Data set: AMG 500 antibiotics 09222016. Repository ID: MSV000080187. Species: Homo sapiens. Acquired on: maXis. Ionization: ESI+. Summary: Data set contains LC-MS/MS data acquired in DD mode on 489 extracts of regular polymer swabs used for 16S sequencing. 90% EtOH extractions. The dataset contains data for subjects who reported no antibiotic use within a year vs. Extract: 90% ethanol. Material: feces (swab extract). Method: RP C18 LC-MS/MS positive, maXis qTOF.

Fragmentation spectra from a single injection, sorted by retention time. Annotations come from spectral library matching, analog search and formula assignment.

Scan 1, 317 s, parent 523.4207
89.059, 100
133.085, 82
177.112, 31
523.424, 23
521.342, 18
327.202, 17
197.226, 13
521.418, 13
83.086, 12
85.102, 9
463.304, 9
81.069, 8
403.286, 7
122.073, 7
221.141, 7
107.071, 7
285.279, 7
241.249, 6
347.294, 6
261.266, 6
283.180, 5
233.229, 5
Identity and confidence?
Ion C28H59O8+, likely [M+H]+ of C28H58O8; structure open. Class: Organooxygen compounds. (p = 0.93).
Chance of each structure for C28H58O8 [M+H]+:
  37% CCCCCCCCCCCCCCOCCOCCOCCOCCOCCOCCOCCO
  63% none of these
Annotated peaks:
  81.069 C6H9+
  83.086 C6H11+
  107.071 C4H11O3+
  197.226 C14H29+
  327.202 C14H31O8+

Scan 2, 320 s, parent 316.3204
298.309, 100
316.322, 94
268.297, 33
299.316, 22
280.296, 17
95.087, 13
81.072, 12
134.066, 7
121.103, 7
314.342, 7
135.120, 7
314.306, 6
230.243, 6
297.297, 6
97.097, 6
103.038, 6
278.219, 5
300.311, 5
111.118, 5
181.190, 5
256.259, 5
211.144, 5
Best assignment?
No annotation.

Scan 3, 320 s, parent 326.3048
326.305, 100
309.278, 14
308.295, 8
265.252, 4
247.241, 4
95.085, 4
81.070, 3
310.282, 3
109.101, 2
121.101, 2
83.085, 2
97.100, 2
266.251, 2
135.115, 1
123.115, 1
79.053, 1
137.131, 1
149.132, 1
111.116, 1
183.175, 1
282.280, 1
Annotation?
Lipid NAE 18:1 (C20H39NO2, [M+H]+); chains and positions are not fixed. (p = 0.94).
Annotated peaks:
  79.053 C6H7+
  81.070 C6H9+
  83.085 C6H11+
  95.085 C7H11+
  97.100 C7H13+
  109.101 C8H13+
  111.116 C8H15+
  121.101 C9H13+
  149.132 C11H17+
  247.241 C18H31+ loss of C2H9NO2
  265.252 C18H33O+ loss of C2H7NO
  308.295 C20H38NO+ loss of H2O
  309.278 C20H37O2+ loss of NH3
  326.305 precursor

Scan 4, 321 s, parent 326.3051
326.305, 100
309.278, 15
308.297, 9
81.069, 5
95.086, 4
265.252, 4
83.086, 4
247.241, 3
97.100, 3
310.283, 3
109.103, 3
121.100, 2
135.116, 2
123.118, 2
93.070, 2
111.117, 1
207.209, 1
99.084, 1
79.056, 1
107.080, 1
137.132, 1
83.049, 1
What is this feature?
Composition C20H40NO2+; not identified further. Class: Organonitrogen compounds. (p = 1.00).
Annotated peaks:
  81.069 C6H9+
  83.049 C5H7O+
  83.086 C6H11+
  93.070 C7H9+
  95.086 C7H11+
  97.100 C7H13+
  111.117 C8H15+
  121.100 C9H13+
  135.116 C10H15+
  137.132 C10H17+
  207.209 C15H27+
  247.241 C18H31+ loss of C2H9NO2
  265.252 C18H33O+ loss of C2H7NO
  309.278 C20H37O2+ loss of NH3
  326.305 precursor

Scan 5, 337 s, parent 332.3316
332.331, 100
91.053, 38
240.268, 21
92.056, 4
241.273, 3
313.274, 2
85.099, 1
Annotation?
Benzyl-dimethyl-tetradecylammonium, CCCCCCCCCCCCCC[N+](C)(C)Cc1ccccc1 or a close isomer (C23H42N, [M]+). Class: Benzene and substituted derivatives. (p = 0.91).
Chance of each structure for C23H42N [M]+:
  91% Benzyl-dimethyl-tetradecylammonium, CCCCCCCCCCCCCC[N+](C)(C)Cc1ccccc1
  9% none of these
Annotated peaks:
  91.053 C7H7+
  240.268 C16H34N+ loss of C7H8
  332.331 precursor

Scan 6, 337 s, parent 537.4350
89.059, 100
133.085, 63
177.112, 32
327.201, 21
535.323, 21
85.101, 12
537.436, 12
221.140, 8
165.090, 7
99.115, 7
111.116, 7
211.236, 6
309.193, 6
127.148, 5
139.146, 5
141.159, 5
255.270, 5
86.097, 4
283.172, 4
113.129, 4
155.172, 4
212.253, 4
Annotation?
Ion C29H61O8+, likely [M+H]+ of C29H60O8; structure open. Class: Organooxygen compounds. (p = 0.94).
Chance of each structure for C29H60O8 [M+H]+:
  37% CCCCCCCCCCCCCCCOCCOCCOCCOCCOCCOCCOCCO
  3% CC(C)CCCC(C)CCCC(C)CCOCCOCCOCCOCCOCCOCCOCCO
  60% none of these
Annotated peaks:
  85.101 C6H13+
  111.116 C8H15+
  127.148 C9H19+
  165.090 C10H13O2+
  327.201 C14H31O8+
  537.436 precursor

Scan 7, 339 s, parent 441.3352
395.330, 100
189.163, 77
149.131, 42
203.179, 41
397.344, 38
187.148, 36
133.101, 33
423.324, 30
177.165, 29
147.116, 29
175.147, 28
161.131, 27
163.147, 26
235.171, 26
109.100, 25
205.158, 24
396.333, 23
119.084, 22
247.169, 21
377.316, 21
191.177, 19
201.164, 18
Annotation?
Composition C29H45O3+; not identified further. (p = 1.00).
Annotated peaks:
  109.100 C8H13+
  119.084 C9H11+
  133.101 C10H13+
  147.116 C11H15+
  149.131 C11H17+
  161.131 C12H17+
  163.147 C12H19+
  175.147 C13H19+
  187.148 C14H19+
  189.163 C14H21+
  203.179 C15H23+
  205.158 C14H21O+
  247.169 C16H23O2+
  395.330 C28H43O+ loss of CH2O2
  397.344 C28H45O+ loss of CO2
  423.324 C29H43O2+ loss of H2O

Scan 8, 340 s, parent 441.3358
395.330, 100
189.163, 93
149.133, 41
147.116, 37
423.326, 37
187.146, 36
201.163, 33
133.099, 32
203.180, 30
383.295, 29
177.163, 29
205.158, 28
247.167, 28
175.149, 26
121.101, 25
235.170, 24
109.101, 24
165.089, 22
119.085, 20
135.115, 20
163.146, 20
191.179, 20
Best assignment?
Composition C29H45O3+; not identified further. (p = 1.00).
Annotated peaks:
  109.101 C8H13+
  119.085 C9H11+
  121.101 C9H13+
  135.115 C10H15+
  147.116 C11H15+
  149.133 C11H17+
  165.089 C10H13O2+
  177.163 C13H21+
  189.163 C14H21+
  191.179 C14H23+
  201.163 C15H21+
  205.158 C14H21O+
  247.167 C16H23O2+
  395.330 C28H43O+ loss of CH2O2
  423.326 C29H43O2+ loss of H2O

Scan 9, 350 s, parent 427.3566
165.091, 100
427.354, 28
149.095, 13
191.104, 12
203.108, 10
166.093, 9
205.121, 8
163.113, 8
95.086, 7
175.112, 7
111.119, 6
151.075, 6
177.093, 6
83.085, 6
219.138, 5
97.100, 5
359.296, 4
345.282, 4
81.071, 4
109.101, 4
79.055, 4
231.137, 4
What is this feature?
Composition C29H47O2+; not identified further. Class: Prenol lipids. (p = 0.94).
Chance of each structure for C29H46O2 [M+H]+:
  28% CC(C)=CCCC(C)=CCCC(C)CCCC1(C)CCc2c(C)c(O)c(C)c(C)c2O1
  72% none of these
Annotated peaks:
  81.071 C6H9+
  83.085 C6H11+
  95.086 C7H11+
  97.100 C7H13+
  149.095 C10H13O+
  151.075 C9H11O2+
  165.091 C10H13O2+
  205.121 C13H17O2+
  219.138 C14H19O2+
  427.354 precursor

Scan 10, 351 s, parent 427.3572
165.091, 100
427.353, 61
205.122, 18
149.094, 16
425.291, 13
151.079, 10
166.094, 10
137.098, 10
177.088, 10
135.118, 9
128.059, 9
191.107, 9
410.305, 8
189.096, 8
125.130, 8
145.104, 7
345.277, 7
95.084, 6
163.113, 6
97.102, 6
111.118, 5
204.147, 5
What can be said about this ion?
Ion C29H47O2+, likely [M+H]+ of C29H46O2; structure open. Class: Prenol lipids. (p = 0.91).
Chance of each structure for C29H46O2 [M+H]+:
  31% CC(C)=CCCC(C)=CCCC(C)CCCC1(C)CCc2c(C)c(O)c(C)c(C)c2O1
  8% C=CC(C(C)CCC=C(C)CCCC(C)C)C1(C)CCc2c(C)c(O)c(C)c(C)c2O1
  61% none of these
Annotated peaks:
  95.084 C7H11+
  165.091 C10H13O2+
  191.107 C12H15O2+
  205.122 C13H17O2+
  345.277 C23H37O2+ loss of C6H10
  427.353 precursor

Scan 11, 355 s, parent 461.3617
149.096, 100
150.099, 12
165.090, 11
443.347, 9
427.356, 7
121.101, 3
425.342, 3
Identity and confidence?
Composition C29H49O4+; not identified further. Class: Prenol lipids. (p = 0.99).
Annotated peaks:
  149.096 C10H13O+
  165.090 C10H13O2+

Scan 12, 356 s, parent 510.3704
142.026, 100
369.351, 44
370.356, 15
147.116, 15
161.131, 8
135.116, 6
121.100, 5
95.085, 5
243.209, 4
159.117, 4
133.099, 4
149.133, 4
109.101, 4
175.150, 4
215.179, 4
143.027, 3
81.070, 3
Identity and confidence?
Level 2: C29H52NO4P | [M+H]+ | CC(C)CCCC(C)C1CCC2C3CC=C4CC(OP(=O)(O)OCCN)CCC4(C)C3CCC12C.
Annotated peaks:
  81.070 C6H9+
  95.085 C7H11+
  109.101 C8H13+
  121.100 C9H13+
  135.116 C10H15+
  142.026 C2H9NO4P+
  147.116 C11H15+
  159.117 C12H15+
  161.131 C12H17+
  215.179 C16H23+
  243.209 C18H27+
  369.351 C27H45+ from *C1CCC2(C)C(=CCC3C2CCC2(C)C(C(C)CCCC(C)C)CCC32)C1

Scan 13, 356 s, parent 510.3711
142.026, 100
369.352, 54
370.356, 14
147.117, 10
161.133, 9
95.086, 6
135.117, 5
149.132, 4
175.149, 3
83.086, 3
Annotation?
Level 2: C29H52NO4P | [M+H]+ | C(CCC(C)C)C(C)C1CCC2C3CC=C4CC(OP(=O)(O)OCCN)CCC4(C)C3CCC12C.
Annotated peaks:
  83.086 C6H11+
  135.117 C10H15+
  142.026 C2H9NO4P+
  147.117 C11H15+
  149.132 C11H17+

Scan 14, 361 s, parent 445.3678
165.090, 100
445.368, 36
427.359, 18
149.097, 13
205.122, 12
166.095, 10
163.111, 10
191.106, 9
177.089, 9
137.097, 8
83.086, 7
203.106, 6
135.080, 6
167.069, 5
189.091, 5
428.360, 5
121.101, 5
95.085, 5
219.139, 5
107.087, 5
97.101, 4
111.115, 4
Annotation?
Composition C29H49O3+; not identified further. Class: Prenol lipids. (p = 1.00).
Annotated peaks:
  83.086 C6H11+
  95.085 C7H11+
  97.101 C7H13+
  121.101 C9H13+
  135.080 C9H11O+
  137.097 C9H13O+
  163.111 C11H15O+
  165.090 C10H13O2+
  167.069 C9H11O3+
  189.091 C12H13O2+
  191.106 C12H15O2+
  203.106 C13H15O2+
  205.122 C13H17O2+
  445.368 precursor

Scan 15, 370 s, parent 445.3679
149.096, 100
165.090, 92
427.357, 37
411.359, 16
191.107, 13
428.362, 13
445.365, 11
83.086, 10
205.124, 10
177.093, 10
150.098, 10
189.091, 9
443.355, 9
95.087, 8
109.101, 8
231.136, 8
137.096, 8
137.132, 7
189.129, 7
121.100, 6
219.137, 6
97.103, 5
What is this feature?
Composition C29H49O3+; not identified further. Class: Prenol lipids. (p = 1.00).
Annotated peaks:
  109.101 C8H13+
  137.096 C9H13O+
  137.132 C10H17+
  149.096 C10H13O+
  165.090 C10H13O2+
  189.091 C12H13O2+
  219.137 C14H19O2+
  427.357 C29H47O2+ loss of H2O
  445.365 precursor

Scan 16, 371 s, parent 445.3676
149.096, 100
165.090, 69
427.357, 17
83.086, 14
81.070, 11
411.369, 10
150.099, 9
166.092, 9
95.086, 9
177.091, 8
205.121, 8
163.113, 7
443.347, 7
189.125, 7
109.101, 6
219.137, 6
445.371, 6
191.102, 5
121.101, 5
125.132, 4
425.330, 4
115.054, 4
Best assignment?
Composition C29H49O3+; not identified further. Class: Prenol lipids. (p = 0.97).
Annotated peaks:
  81.070 C6H9+
  83.086 C6H11+
  109.101 C8H13+
  115.054 C9H7+
  121.101 C9H13+
  125.132 C9H17+
  149.096 C10H13O+
  165.090 C10H13O2+
  177.091 C11H13O2+
  205.121 C13H17O2+
  219.137 C14H19O2+
  427.357 C29H47O2+ loss of H2O
  445.371 precursor

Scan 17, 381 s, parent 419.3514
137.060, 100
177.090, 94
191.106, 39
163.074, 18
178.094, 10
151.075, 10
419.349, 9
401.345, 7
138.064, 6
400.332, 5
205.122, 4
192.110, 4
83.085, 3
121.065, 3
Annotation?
Composition C27H47O3+; not identified further. Class: Prenol lipids. (p = 1.00).
Annotated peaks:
  137.060 C8H9O2+
  151.075 C9H11O2+
  163.074 C10H11O2+
  177.090 C11H13O2+
  191.106 C12H15O2+
  205.122 C13H17O2+
  419.349 precursor

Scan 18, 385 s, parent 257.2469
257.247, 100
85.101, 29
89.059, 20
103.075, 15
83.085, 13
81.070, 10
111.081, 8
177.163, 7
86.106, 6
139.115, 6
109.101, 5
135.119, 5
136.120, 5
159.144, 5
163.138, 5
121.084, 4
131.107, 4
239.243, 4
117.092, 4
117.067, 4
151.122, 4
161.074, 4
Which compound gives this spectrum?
Composition C16H33O2+; not identified further. Class: Fatty Acyls. (p = 1.00).
Chance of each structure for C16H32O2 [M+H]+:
  14% Methyl pentadecanoate, CCCCCCCCCCCCCCC(=O)OC
  3% Palmitic acid, CCCCCCCCCCCCCCCC(=O)O
  83% none of these
Annotated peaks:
  81.070 C6H9+
  83.085 C6H11+
  85.101 C6H13+
  103.075 C5H11O2+
  109.101 C8H13+
  111.081 C7H11O+
  131.107 C7H15O2+
  177.163 C13H21+ loss of C3H12O2
  257.247 precursor

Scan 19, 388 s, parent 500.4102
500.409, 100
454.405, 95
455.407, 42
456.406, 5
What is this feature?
Not annotated.

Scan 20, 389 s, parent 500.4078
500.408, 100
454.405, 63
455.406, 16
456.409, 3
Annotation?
No annotation.
